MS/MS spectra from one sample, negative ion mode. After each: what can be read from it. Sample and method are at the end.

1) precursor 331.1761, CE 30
59.014 -> I=100.0 (C2H3O2-)
271.119 -> I=21.7 (C13H19O6- loss of C3H8O)
87.009 -> I=14.8 (C3H3O3-)
331.177 -> I=13.6 (C16H27O7- (precursor))
90.860 -> I=7.2
Annotation: The ion is C16H27O7-. Observed at 19.4 min.

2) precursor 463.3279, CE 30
59.014 -> I=100.0 (C2H3O2-)
283.264 -> I=89.1 (C18H35O2-)
403.309 -> I=60.0
51.946 -> I=22.9
180.159 -> I=21.2
Annotation: The ion is C24H47O8-. This ion alone may not settle the call. Observed at 19.4 min.

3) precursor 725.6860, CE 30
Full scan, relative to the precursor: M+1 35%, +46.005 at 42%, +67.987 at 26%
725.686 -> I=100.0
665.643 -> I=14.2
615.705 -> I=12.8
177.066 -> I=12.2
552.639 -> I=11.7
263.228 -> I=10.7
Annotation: Unassigned. Observed at 19.5 min.

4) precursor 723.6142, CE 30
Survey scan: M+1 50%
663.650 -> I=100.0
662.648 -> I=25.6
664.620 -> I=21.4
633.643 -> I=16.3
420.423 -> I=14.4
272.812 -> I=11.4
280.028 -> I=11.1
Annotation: Unassigned. Observed at 19.5 min.

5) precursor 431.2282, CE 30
59.014 -> I=100.0 (C2H3O2-)
57.035 -> I=46.9 (C3H5O-)
87.008 -> I=41.6 (C3H3O3-)
112.986 -> I=39.8
234.790 -> I=27.3
Annotation: The ion is C21H35O9-. Observed at 19.5 min.

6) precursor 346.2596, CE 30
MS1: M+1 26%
59.014 -> I=100.0 (C2H3O2-)
61.988 -> I=12.1
126.924 -> I=10.3
126.960 -> I=9.8
Annotation: The ion is C18H36NO5-. Observed at 19.5 min.

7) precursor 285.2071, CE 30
59.014 -> I=100.0 (C2H3O2-)
285.208 -> I=90.4 (C16H29O4- (precursor))
121.030 -> I=70.8 (C7H5O2-)
87.009 -> I=24.2 (C3H3O3-)
225.979 -> I=22.1
267.197 -> I=21.1 (C16H27O3- loss of H2O)
132.022 -> I=18.9
Annotation: The ion is C16H29O4-. Observed at 19.5 min.

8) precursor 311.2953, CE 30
311.296 -> I=100.0 (C20H39O2- (precursor))
223.207 -> I=64.1 (C15H27O- loss of C5H12O)
267.197 -> I=35.7
154.133 -> I=19.2
Annotation: The ion is C20H39O2-. Observed at 19.5 min.

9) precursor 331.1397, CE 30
59.014 -> I=100.0 (C2H3O2-)
87.009 -> I=10.0 (C3H3O3-)
271.115 -> I=8.8
127.040 -> I=8.4 (C6H7O3-)
108.016 -> I=8.1
Annotation: The ion is C15H23O8-. Observed at 19.5 min.

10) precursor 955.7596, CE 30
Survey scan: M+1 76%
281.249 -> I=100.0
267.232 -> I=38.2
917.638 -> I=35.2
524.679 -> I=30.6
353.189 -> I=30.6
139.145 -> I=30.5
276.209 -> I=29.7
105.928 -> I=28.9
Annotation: No annotation. Observed at 19.5 min.

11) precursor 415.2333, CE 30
59.014 -> I=100.0 (C2H3O2-)
87.009 -> I=26.3 (C3H3O3-)
73.030 -> I=25.4 (C3H5O2-)
294.722 -> I=22.7
195.196 -> I=21.1
97.065 -> I=19.8 (C6H9O-)
143.070 -> I=19.8
Annotation: The ion is C21H35O8-. Observed at 19.5 min.

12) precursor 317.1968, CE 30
59.014 -> I=100.0 (C2H3O2-)
99.045 -> I=40.1 (C5H7O2-)
87.009 -> I=37.4 (C3H3O3-)
235.974 -> I=27.4
57.034 -> I=19.2 (C3H5O-)
317.200 -> I=19.2 (C16H29O6- (precursor))
75.975 -> I=14.4
234.980 -> I=14.0
Annotation: The ion is C16H29O6-. Observed at 19.5 min.

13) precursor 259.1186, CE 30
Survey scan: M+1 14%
259.119 -> I=100.0 (C12H19O6- (precursor))
87.009 -> I=80.5 (C3H3O3-)
59.014 -> I=65.0 (C2H3O2-)
99.045 -> I=27.3 (C5H7O2-)
121.030 -> I=22.7 (C7H5O2-)
73.030 -> I=19.8 (C3H5O2-)
111.082 -> I=18.5 (C7H11O-)
99.856 -> I=17.2
Annotation: The ion is C12H19O6-. Observed at 19.5 min.

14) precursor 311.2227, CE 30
223.207 -> I=100.0 (C15H27O- loss of C3H4O3)
311.222 -> I=76.3 (C18H31O4- (precursor))
267.197 -> I=60.4 (C16H27O3- loss of C2H4O)
Annotation: The ion is C18H31O4-. Observed at 19.5 min.

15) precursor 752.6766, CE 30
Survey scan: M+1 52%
692.656 -> I=100.0 (C44H86NO4- loss of C2H4O2)
693.660 -> I=14.8
644.635 -> I=5.2 (C43H82NO2-)
450.432 -> I=4.3 (C29H56NO2-)
674.645 -> I=3.3
Annotation: Ion C46H90NO6-, likely [M+CH3COO]- of C44H87NO4; structure open. Likely class: Sphingolipids. Observed at 19.5 min.

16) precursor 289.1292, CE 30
59.014 -> I=100.0 (C2H3O2-)
60.017 -> I=11.9
228.975 -> I=10.2
204.975 -> I=8.7
289.132 -> I=6.9 (C13H21O7- (precursor))
61.989 -> I=5.9
229.983 -> I=3.9
189.056 -> I=3.8
83.878 -> I=3.8
95.050 -> I=3.6
Annotation: The ion is C13H21O7-. This ion alone may not settle the call. Observed at 19.5 min.

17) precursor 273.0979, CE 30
59.014 -> I=100.0 (C2H3O2-)
213.078 -> I=78.1 (C10H13O5- loss of C2H4O2)
87.009 -> I=61.5 (C3H3O3-)
273.100 -> I=50.5 (C12H17O7- (precursor))
Annotation: The ion is C12H17O7-. Observed at 19.5 min.

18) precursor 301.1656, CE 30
59.014 -> I=100.0 (C2H3O2-)
121.030 -> I=57.4 (C7H5O2-)
87.009 -> I=32.9 (C3H3O3-)
87.045 -> I=23.8 (C4H7O2-)
143.073 -> I=23.1
Annotation: The ion is C15H25O6-. Observed at 19.5 min.

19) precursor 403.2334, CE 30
59.014 -> I=100.0 (C2H3O2-)
87.009 -> I=23.0 (C3H3O3-)
122.846 -> I=18.6
Annotation: The ion is C20H35O8-. Observed at 19.5 min.

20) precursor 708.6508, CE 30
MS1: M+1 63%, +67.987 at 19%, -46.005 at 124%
618.619 -> I=100.0 (C41H80NO2- loss of C3H6O3)
648.630 -> I=55.7 (C42H82NO3- loss of C2H4O2)
487.414 -> I=39.9
141.095 -> I=37.7
Annotation: The ion is C44H86NO5-. Observed at 19.6 min.

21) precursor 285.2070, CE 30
59.014 -> I=100.0 (C2H3O2-)
121.030 -> I=79.3 (C7H5O2-)
285.207 -> I=76.7 (C16H29O4- (precursor))
225.979 -> I=32.1
87.009 -> I=31.2 (C3H3O3-)
193.985 -> I=23.0
50.056 -> I=22.1
Annotation: The ion is C16H29O4-. Observed at 19.6 min.

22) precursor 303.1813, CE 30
59.014 -> I=100.0 (C2H3O2-)
87.009 -> I=60.3 (C3H3O3-)
121.030 -> I=26.9 (C7H5O2-)
242.898 -> I=26.2
136.033 -> I=24.6
Annotation: The ion is C15H27O6-. Observed at 19.6 min.

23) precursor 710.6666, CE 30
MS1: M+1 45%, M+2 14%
650.644 -> I=100.0 (C42H84NO3- loss of C2H4O2)
651.647 -> I=16.7
406.405 -> I=10.8
618.620 -> I=8.9 (C41H80NO2- loss of C3H8O3)
602.625 -> I=6.7
710.670 -> I=5.9 (C44H88NO5- (precursor))
392.390 -> I=5.6
Annotation: C42H85NO3, seen as [M+CH3COO]-: Cer 42:0;O2. Observed at 19.6 min.

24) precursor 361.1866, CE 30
59.014 -> I=100.0 (C2H3O2-)
138.029 -> I=24.8
97.066 -> I=24.0 (C6H9O-)
181.993 -> I=21.9
57.996 -> I=20.4
Annotation: The ion is C17H29O8-. Observed at 19.6 min.

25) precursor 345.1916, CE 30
59.014 -> I=100.0 (C2H3O2-)
113.061 -> I=38.9 (C6H9O2-)
87.008 -> I=22.9 (C3H3O3-)
302.834 -> I=22.4
277.808 -> I=21.3
301.773 -> I=19.2
Annotation: The ion is C17H29O7-. Observed at 19.6 min.

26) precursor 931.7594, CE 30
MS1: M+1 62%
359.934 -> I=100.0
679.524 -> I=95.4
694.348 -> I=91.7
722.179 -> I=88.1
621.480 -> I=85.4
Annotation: No confident match or formula. Observed at 19.6 min.

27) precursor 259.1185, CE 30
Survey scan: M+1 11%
259.119 -> I=100.0 (C12H19O6- (precursor))
87.009 -> I=96.5 (C3H3O3-)
59.014 -> I=46.8 (C2H3O2-)
121.030 -> I=27.9 (C7H5O2-)
143.072 -> I=17.4
67.895 -> I=15.9
Annotation: The ion is C12H19O6-. Observed at 19.6 min.

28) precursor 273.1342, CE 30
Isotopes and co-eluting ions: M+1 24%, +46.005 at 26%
273.135 -> I=100.0 (C13H21O6- (precursor))
59.014 -> I=95.8 (C2H3O2-)
213.077 -> I=91.6 (C10H13O5- loss of C3H8O)
87.009 -> I=68.1 (C3H3O3-)
57.035 -> I=27.3 (C3H5O-)
87.045 -> I=27.1 (C4H7O2-)
232.825 -> I=24.7
160.932 -> I=24.4
228.903 -> I=22.7
Annotation: The ion is C13H21O6-. Observed at 19.6 min.

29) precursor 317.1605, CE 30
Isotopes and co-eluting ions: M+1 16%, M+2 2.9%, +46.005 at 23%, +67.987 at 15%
59.014 -> I=100.0 (C2H3O2-)
99.045 -> I=59.3 (C5H7O2-)
87.009 -> I=32.4 (C3H3O3-)
317.158 -> I=25.1 (C15H25O7- (precursor))
143.072 -> I=24.5 (C7H11O3-)
57.034 -> I=18.6 (C3H5O-)
113.061 -> I=16.6 (C6H9O2-)
235.975 -> I=16.4
257.141 -> I=15.6
Annotation: The ion is C15H25O7-. Observed at 19.6 min.

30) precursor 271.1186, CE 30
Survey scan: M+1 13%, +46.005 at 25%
271.119 -> I=100.0 (C13H19O6- (precursor))
59.014 -> I=57.2 (C2H3O2-)
87.009 -> I=42.0 (C3H3O3-)
97.066 -> I=36.5 (C6H9O-)
113.061 -> I=30.1 (C6H9O2-)
151.822 -> I=28.6
Annotation: Ion formula probably C13H19O6-. Observed at 19.6 min.

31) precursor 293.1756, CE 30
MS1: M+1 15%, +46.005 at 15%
193.159 -> I=100.0 (C13H21O-)
293.177 -> I=70.0 (C17H25O4- (precursor))
249.187 -> I=65.9 (C16H25O2- loss of CO2)
61.988 -> I=35.2
216.238 -> I=18.8
83.874 -> I=16.8
200.983 -> I=16.0
221.154 -> I=16.0 (C14H21O2- loss of C3H4O2)
Annotation: The ion is C17H25O4-. Observed at 19.6 min.

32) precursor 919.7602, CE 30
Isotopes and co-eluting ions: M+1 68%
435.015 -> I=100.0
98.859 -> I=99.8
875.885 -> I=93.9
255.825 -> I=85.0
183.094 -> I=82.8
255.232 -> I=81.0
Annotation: No confident match or formula. Observed at 19.6 min.

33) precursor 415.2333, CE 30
59.014 -> I=100.0 (C2H3O2-)
406.248 -> I=22.7
312.754 -> I=20.5
161.886 -> I=19.7
Annotation: The ion is C21H35O8-. Observed at 19.6 min.

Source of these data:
Sample origin: Caenorhabditis elegans
MS platform: Thermo Orbitrap ID-X Tribrid
Genotype: wild type
Material: whole worms (day 1 adults)
Time: day 1 adult
Medium: NGM plates with OP50, 51 mM NaCl
Method: negative mode lipidomics, C18
Sample: sample source: C.Elegans tissue
Title: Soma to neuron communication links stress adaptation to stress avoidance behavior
